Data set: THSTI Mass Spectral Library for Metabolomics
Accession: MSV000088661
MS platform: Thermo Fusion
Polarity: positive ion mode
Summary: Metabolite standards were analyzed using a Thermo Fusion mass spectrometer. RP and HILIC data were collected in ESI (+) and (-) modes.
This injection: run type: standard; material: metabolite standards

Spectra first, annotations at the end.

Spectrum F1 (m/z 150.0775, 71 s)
150.078 100 C6H8N5+ (precursor)
133.051 21 C6H5N4+
123.067 19 C5H7N4+
109.051 10 C4H5N4+
96.056 6 C4H6N3+
135.054 3
108.043 2 C4H4N4+•
108.056 2 C5H6N3+
106.040 2 C5H4N3+
134.046 2 C5H4N5+
Spectrum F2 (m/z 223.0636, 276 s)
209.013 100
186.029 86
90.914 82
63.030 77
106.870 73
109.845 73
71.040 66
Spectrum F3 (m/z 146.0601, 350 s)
146.060 100 C9H8NO+ (precursor)
118.065 48 C8H8N+
91.055 39 C7H7+
117.058 27 C8H7N+•
128.050 7 C9H6N+
119.049 6 C8H7O+
Spectrum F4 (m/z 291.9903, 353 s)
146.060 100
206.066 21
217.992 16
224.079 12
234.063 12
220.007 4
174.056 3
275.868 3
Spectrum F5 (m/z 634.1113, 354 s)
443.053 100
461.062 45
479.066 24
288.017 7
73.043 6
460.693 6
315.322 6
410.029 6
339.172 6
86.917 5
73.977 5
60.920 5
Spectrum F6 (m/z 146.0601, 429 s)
128.050 100 C9H6N+
146.060 45 C9H8NO+ (precursor)
91.054 30 C7H7+
118.065 16 C8H8N+
129.045 9
117.057 7
95.049 7
103.054 4 C8H7+
119.050 4

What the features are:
F1 (150.0775): [M+H]+ of 3-methyladenine (C6H7N5); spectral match. Cn1cnc(N)c2ncnc1-2 Ambiguous: Cn1cnc(=N)c2[nH]cnc21 fits too. Belongs to Organoheterocyclic compounds / Imidazopyrimidines.
F2 (223.0636): No annotation.
F3 (146.0601): The ion is C9H8NO+. Possibly an in-source product of F4.
F4 (291.9903): Not annotated.
F5 (634.1113): Unassigned.
F6 (146.0601): The ion is C9H8NO+. Class: Isoquinolines and derivatives.
